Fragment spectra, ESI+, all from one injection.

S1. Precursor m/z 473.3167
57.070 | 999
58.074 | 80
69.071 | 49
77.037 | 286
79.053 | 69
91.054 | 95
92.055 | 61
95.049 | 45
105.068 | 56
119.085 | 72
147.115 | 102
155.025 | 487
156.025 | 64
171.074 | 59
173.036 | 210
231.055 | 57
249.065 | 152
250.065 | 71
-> Ion C29H46O3P+, likely [M+H]+ of C29H45O3P; structure open. Class: Benzene and substituted derivatives. (p = 0.95). RT = 3.2 min.
Possible structures for C29H45O3P [M+H]+ (probability): CC(C)(C)c1ccc(OP(C)(=O)Oc2ccc(C(C)(C)C)cc2C(C)(C)C)c(C(C)(C)C)c1: 0.30 | bis(2,4-ditert-butylphenyl) methyl phosphite, COP(Oc1ccc(C(C)(C)C)cc1C(C)(C)C)Oc1ccc(C(C)(C)C)cc1C(C)(C)C: 0.27 | bis[4-tert-butyl-2-(2-methylpropyl)phenyl] methyl phosphite, COP(Oc1ccc(C(C)(C)C)cc1CC(C)C)Oc1ccc(C(C)(C)C)cc1CC(C)C: 0.05 | Cc1cc(C(C)(C)C)cc(C(C)(C)C)c1OP(O)Oc1ccc(C(C)(C)C)cc1C(C)(C)C: 0.04 | something else: 0.34

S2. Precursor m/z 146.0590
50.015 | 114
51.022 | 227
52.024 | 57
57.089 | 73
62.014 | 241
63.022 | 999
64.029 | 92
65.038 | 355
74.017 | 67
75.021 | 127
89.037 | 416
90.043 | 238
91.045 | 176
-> Ion formula C9H8NO+; adduct and structure open. Class: Indoles and derivatives. (p = 1.00). RT = 1.5 min

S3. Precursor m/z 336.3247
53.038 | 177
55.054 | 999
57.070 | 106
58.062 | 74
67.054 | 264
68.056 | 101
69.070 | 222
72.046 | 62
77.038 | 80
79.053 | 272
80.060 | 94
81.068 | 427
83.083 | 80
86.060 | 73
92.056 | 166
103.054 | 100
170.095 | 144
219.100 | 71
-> Ion formula C22H42NO+; adduct and structure open. (p = 0.94). RT = 2.9 min

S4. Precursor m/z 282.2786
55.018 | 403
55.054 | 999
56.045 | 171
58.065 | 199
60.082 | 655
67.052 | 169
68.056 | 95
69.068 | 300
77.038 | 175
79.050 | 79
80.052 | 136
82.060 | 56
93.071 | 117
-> Ion formula C18H36NO+; adduct and structure open. May be an in-source fragment. (p = 1.00). RT = 3.1 min

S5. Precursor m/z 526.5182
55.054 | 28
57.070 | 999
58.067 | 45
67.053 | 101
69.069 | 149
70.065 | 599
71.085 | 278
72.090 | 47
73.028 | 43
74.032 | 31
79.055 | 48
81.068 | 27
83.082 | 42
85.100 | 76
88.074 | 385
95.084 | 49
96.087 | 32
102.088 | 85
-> Ion formula C33H68NO3+; adduct and structure open. (p = 0.96). RT = 3.2 min

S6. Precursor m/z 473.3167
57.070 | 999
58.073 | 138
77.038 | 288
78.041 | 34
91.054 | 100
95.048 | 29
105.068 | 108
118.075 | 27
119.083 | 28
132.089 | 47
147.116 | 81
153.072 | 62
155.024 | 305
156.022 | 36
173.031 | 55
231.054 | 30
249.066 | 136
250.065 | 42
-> Ion formula C29H46O3P+; adduct and structure open. Class: Benzene and substituted derivatives. (p = 0.98). RT = 3.2 min

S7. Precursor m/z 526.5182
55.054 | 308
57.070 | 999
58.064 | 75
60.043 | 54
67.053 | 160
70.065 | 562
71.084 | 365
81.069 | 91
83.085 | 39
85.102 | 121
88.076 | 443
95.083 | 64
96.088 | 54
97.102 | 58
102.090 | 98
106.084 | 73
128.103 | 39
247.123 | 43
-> Ion formula C33H68NO3+; adduct and structure open. (p = 0.96). RT = 3.3 min

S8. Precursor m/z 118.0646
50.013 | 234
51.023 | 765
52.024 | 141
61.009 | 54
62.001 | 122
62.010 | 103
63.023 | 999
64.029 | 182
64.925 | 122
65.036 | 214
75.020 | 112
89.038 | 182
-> Ion formula C8H8N+; adduct and structure open. Class: Indoles and derivatives. (p = 1.00). RT = 1.5 min

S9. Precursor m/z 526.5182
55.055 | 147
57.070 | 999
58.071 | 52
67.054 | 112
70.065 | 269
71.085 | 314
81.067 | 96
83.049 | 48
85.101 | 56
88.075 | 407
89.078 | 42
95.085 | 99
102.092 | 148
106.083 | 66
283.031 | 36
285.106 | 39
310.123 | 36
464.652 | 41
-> Ion formula C33H68NO3+; adduct and structure open. (p = 0.96). RT = 3.1 min

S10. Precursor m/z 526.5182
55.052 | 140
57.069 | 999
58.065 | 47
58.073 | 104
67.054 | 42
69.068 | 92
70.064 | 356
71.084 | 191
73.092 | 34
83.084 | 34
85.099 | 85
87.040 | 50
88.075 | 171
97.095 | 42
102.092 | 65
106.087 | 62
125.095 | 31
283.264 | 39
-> Ion formula C33H68NO3+; adduct and structure open. (p = 0.96). RT = 3.3 min

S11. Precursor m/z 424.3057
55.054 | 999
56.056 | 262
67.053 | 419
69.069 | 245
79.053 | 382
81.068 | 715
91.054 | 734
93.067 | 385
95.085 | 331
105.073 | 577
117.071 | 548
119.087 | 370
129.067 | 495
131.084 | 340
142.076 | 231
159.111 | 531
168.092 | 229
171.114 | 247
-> Level 3: related to the [M+NH4]+ ion of Limaprost, CCCCC(C)CC(O)C=CC1C(O)CC(=O)C1CCCCC=CC(=O)O, with +C2H2 (+26.0157 Da). Ion C24H42NO5+, neutral C24H38O5. The formula is firmer than the structure. RT = 2.0 min

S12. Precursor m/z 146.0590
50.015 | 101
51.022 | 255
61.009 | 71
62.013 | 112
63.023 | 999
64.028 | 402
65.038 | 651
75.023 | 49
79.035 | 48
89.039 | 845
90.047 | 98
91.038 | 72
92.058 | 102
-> Ion formula C9H8NO+; adduct and structure open. Class: Indoles and derivatives. (p = 1.00). RT = 1.5 min

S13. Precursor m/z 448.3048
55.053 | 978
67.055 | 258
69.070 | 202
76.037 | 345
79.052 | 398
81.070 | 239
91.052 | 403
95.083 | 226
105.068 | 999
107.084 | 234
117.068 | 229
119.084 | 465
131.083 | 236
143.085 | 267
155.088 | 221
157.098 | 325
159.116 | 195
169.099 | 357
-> Ion formula C26H42NO5+; adduct and structure open. Class: Steroids and steroid derivatives. (p = 1.00). RT = 1.7 min

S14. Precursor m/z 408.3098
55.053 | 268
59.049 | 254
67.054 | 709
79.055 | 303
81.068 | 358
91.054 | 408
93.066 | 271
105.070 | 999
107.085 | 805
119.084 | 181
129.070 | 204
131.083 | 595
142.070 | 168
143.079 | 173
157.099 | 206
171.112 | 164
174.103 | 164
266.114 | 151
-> Ion formula C24H42NO4+; adduct and structure open. (p = 0.98). RT = 2.3 min

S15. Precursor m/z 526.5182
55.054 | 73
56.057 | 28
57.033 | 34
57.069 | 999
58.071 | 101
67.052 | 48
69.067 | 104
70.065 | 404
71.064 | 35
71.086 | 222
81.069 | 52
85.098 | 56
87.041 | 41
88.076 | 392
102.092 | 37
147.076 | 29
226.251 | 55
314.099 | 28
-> Ion formula C33H68NO3+; adduct and structure open. (p = 0.96). RT = 3.2 min

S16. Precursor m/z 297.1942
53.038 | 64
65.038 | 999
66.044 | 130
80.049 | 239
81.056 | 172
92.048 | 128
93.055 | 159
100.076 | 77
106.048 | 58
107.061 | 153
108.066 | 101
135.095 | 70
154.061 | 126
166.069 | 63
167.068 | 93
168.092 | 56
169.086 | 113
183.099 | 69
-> Ion C19H25N2O+, likely [M+H]+ of C19H24N2O; structure open. Class: Benzene and substituted derivatives. (p = 0.96). RT = 2.5 min.
Possible structures for C19H24N2O [M+H]+ (probability): N-(4-anilinophenyl)heptanamide, CCCCCCC(=O)Nc1ccc(Nc2ccccc2)cc1: 0.24 | something else: 0.76

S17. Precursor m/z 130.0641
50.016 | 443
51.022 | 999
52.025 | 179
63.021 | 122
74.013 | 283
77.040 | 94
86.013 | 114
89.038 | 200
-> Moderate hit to Quinoline, c1ccc2ncccc2c1; C9H7N as [M+H]+. The formula is firmer than the structure. Class: Organoheterocyclic compounds / Quinolines and derivatives. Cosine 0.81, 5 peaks. RT = 1.5 min

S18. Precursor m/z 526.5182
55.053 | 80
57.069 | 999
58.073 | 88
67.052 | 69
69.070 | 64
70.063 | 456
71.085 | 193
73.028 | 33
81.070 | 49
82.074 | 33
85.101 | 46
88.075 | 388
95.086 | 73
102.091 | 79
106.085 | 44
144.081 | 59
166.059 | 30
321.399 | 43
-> Ion formula C33H68NO3+; adduct and structure open. (p = 0.96). RT = 3.3 min

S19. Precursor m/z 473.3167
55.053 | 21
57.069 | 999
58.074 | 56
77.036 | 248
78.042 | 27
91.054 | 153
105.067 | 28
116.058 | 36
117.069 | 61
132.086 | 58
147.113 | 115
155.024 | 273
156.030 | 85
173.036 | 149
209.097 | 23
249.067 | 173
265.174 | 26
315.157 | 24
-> Ion formula C29H46O3P+; adduct and structure open. Class: Benzene and substituted derivatives. (p = 0.98). RT = 3.2 min

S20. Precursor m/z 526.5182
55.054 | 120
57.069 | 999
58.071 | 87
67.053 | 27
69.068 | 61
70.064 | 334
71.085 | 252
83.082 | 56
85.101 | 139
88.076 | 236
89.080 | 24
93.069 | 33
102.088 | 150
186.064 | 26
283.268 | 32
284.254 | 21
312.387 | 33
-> Ion formula C33H68NO3+; adduct and structure open. (p = 0.96). RT = 3.3 min

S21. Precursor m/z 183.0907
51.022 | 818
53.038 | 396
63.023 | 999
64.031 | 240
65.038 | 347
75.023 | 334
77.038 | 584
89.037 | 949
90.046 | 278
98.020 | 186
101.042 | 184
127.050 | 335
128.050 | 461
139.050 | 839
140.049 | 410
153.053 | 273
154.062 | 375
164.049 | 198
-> Ion C12H11N2+, likely [M+H]+ of C12H10N2; structure open. (p = 0.96). RT = 1.8 min.
Possible structures for C12H10N2 [M+H]+ (probability): 5,10-dihydrophenazine, c1ccc2c(c1)Nc1ccccc1N2: 0.07 | 9H-carbazol-3-amine, Nc1ccc2[nH]c3ccccc3c2c1: 0.05 | something else: 0.88

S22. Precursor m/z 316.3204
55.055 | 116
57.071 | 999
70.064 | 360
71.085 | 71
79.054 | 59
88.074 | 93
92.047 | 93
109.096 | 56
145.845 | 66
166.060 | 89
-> Ion formula C19H42NO2+; adduct and structure open. (p = 0.98). RT = 2.3 min

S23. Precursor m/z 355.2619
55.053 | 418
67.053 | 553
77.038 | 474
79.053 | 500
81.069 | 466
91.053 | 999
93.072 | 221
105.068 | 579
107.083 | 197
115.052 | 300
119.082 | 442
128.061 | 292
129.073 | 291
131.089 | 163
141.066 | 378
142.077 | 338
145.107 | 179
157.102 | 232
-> Ion formula C24H35O2+; adduct and structure open. This ion alone may not settle the call. (p = 0.97). RT = 2.3 min

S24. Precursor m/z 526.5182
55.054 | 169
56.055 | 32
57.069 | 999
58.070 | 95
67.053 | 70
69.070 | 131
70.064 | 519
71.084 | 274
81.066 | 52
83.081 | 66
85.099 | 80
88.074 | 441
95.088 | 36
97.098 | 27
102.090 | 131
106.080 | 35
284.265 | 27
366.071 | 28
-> Ion formula C33H68NO3+; adduct and structure open. (p = 0.96). RT = 3.2 min

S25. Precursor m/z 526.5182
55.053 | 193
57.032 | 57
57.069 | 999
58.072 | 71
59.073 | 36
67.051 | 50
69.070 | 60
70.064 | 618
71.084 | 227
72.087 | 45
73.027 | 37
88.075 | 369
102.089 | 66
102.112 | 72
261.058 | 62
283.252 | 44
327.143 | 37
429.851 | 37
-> Ion formula C33H68NO3+; adduct and structure open. (p = 0.96). RT = 3.2 min

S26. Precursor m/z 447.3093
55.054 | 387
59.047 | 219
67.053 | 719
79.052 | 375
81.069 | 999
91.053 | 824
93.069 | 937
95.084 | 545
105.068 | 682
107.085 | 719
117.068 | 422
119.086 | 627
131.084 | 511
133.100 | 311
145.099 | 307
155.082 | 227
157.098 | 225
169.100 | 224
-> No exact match. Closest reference: a known compound, CC(C)CC(=O)OCC1(O)CC23CCC4C(C)(C(=O)O)CCCC4(C)C2CCC1C3 ([M+H]+ 421.2949), shifted by +26.0157 (+C2H2). That gives C27H42O5 ([M+H]+). The formula is firmer than the structure. RT = 2.2 min

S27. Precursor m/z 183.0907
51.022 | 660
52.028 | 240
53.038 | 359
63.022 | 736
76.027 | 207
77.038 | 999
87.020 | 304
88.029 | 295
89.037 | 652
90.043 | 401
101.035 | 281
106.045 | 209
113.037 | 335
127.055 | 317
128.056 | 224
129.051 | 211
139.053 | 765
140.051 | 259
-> Ion C12H11N2+, likely [M+H]+ of C12H10N2; structure open. (p = 0.97). RT = 1.8 min.
Possible structures for C12H10N2 [M+H]+ (probability): 5,10-dihydrophenazine, c1ccc2c(c1)Nc1ccccc1N2: 0.07 | 9H-carbazol-3-amine, Nc1ccc2[nH]c3ccccc3c2c1: 0.05 | something else: 0.88

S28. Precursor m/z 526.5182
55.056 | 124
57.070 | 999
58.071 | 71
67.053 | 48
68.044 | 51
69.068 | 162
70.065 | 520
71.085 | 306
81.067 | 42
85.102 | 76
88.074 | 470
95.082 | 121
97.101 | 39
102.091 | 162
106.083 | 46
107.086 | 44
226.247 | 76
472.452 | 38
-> Ion formula C33H68NO3+; adduct and structure open. (p = 0.96). RT = 3.3 min

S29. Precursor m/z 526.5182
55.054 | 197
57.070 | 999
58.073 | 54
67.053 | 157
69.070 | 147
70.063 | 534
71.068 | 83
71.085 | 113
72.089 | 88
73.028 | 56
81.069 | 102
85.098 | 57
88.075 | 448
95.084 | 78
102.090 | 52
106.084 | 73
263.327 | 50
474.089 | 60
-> Ion formula C33H68NO3+; adduct and structure open. (p = 0.96). RT = 3.2 min

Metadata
Source: Antarctic bacteria
Instrument: Agilent QTOF
Medium: CGA
Title: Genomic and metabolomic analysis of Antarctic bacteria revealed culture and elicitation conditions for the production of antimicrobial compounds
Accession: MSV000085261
